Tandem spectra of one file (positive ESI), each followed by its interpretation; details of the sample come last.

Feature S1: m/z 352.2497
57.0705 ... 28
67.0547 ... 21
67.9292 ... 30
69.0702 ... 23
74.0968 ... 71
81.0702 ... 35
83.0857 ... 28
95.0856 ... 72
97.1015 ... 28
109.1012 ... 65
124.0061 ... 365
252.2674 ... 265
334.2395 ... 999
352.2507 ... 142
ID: C17H38NO4S+; most likely C17H37NO4S as [M+H]+. No structure assigned. Likely class: Organic sulfonic acids and derivatives. Confidence 0.98. It comes off at 1087 s.
Structure candidates for C17H37NO4S [M+H]+, most likely first: Capnine, CC(C)CCCCCCCCCCCC(O)C(N)CS(=O)(=O)O: 0.30 | CCCCCCCCCCCCCCC(O)C(N)CS(=O)(=O)O (in silico): 0.08 | something else: 0.62
Peaks: m/z 74.0968 C4H12N+ | m/z 95.0856 C7H11+ | m/z 109.1012 C8H13+ | m/z 124.0061 C2H6NO3S+ | m/z 252.2674 C17H34N+ loss of H4O4S | m/z 334.2395 C17H36NO3S+ loss of H2O | m/z 352.2507 precursor

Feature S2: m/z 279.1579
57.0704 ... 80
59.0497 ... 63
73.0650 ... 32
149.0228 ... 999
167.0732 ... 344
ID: C16H23O4+; most likely C16H22O4 as [M+H]+. No structure assigned. Likely class: Benzene and substituted derivatives. Confidence 0.96. It comes off at 1086 s.
Structure candidates for C16H22O4 [M+H]+, most likely first: Diisobutyl phthalate, CC(C)COC(=O)c1ccccc1C(=O)OCC(C)C: 0.35 | Dibutyl phthalate, CCCCOC(=O)c1ccccc1C(=O)OCCCC: 0.07 | Octyl hydrogen phthalate, CCCCCCCCOC(=O)c1ccccc1C(=O)O: 0.04 | something else: 0.54
Peaks: m/z 57.0704 C4H9+ | m/z 59.0497 C3H7O+ | m/z 149.0228 C8H5O3+

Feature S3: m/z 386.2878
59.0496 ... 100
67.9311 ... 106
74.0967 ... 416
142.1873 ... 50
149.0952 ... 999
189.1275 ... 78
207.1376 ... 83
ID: Tentative composition C21H40NO5+. Confidence 0.54. It comes off at 1081 s.
Peaks: m/z 59.0496 C3H7O+ | m/z 74.0967 C4H12N+ | m/z 149.0952 C10H13O+ | m/z 189.1275 C13H17O+ | m/z 207.1376 C13H19O2+

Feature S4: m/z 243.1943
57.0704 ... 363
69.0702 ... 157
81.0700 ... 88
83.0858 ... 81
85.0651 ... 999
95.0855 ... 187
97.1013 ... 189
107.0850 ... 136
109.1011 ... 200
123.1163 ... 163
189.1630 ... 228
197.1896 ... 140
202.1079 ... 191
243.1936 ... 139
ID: C14H27O3+; most likely C14H26O3 as [M+H]+. No structure assigned. Likely class: Fatty Acyls. Confidence 0.95. It comes off at 1095 s.
Structure candidates for C14H26O3 [M+H]+, most likely first: 10-keto myristic acid, CCCCC(=O)CCCCCCCCC(=O)O: 0.16 | something else: 0.84
Peaks: m/z 57.0704 C4H9+ | m/z 69.0702 C5H9+ | m/z 81.0700 C6H9+ | m/z 83.0858 C6H11+ | m/z 85.0651 C5H9O+ | m/z 95.0855 C7H11+ | m/z 97.1013 C7H13+ | m/z 107.0850 C8H11+ | m/z 109.1011 C8H13+ | m/z 123.1163 C9H15+ | m/z 189.1630 C14H21+ loss of 3 H2O | m/z 197.1896 C13H25O+ loss of CH2O2 | m/z 243.1936 precursor

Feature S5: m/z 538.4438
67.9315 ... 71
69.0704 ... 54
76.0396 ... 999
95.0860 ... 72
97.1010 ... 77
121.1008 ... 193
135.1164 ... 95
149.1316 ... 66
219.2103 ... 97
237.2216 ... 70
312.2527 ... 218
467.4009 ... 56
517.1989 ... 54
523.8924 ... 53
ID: Composition C32H60NO5+; not identified further. Likely class: Carboxylic acids and derivatives. Confidence 1.00. It comes off at 1097 s.
Peaks: m/z 69.0704 C5H9+ | m/z 76.0396 C2H6NO2+ | m/z 95.0860 C7H11+ | m/z 97.1010 C7H13+ | m/z 121.1008 C9H13+ | m/z 135.1164 C10H15+ | m/z 149.1316 C11H17+ | m/z 219.2103 C16H27+ | m/z 237.2216 C16H29O+ | m/z 312.2527 C18H34NO3+

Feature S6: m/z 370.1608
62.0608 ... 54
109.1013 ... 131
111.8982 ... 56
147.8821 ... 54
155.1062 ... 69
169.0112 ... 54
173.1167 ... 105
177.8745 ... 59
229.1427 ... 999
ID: Composition C14H29NO8P+; not identified further. Likely class: Glycerophospholipids. Confidence 0.99. It comes off at 1089 s.
Peaks: m/z 62.0608 C2H8NO+ | m/z 109.1013 C8H13+ | m/z 155.1062 C9H15O2+ | m/z 173.1167 C9H17O3+ | m/z 229.1427 C12H21O4+

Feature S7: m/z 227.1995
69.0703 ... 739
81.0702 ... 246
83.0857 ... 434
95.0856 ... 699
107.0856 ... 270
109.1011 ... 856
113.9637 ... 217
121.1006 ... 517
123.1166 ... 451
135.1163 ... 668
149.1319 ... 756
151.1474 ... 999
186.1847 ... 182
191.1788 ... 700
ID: C14H27O2+; most likely C14H26O2 as [M+H]+. No structure assigned. Confidence 0.94. It comes off at 1083 s.
Peaks: m/z 69.0703 C5H9+ | m/z 81.0702 C6H9+ | m/z 83.0857 C6H11+ | m/z 95.0856 C7H11+ | m/z 107.0856 C8H11+ | m/z 109.1011 C8H13+ | m/z 121.1006 C9H13+ | m/z 123.1166 C9H15+ | m/z 149.1319 C11H17+ loss of C3H10O2 | m/z 151.1474 C11H19+ loss of C3H8O2 | m/z 191.1788 C14H23+ loss of 2 H2O

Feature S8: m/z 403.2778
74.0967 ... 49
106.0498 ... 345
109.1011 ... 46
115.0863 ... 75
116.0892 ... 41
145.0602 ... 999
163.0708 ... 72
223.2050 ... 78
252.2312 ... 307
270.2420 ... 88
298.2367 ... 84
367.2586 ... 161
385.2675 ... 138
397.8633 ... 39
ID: C20H39N2O6+; most likely C20H38N2O6 as [M+H]+. No structure assigned. Likely class: Carboxylic acids and derivatives. Confidence 0.97. It comes off at 1076 s.
Structure candidates for C20H38N2O6 [M+H]+, most likely first: CC(C)CCCCCCCCCC(O)CC(=O)NCC(=O)NC(CO)C(=O)O (in silico): 0.12 | CCCCCCCCCCCCC(O)CC(=O)NCC(=O)NC(CO)C(=O)O (in silico): 0.06 | something else: 0.82
Peaks: m/z 74.0967 C4H12N+ | m/z 106.0498 C3H8NO3+ | m/z 109.1011 C8H13+ | m/z 115.0863 C5H11N2O+ | m/z 145.0602 C5H9N2O3+ | m/z 163.0708 C5H11N2O4+ | m/z 223.2050 C15H27O+ | m/z 252.2312 C16H30NO+ | m/z 270.2420 C16H32NO2+ | m/z 298.2367 C17H32NO3+ | m/z 367.2586 C20H35N2O4+ loss of 2 H2O | m/z 385.2675 C20H37N2O5+ loss of H2O

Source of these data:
Sample origin: Lentibacter algarum
MS platform: Q Exactive Plus
Preparation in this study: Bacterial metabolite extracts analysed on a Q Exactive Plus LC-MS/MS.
Setting: Wadden Sea isolate
Material: bacterial metabolite extract
Dataset: microbeMASST submission MPI Bremen
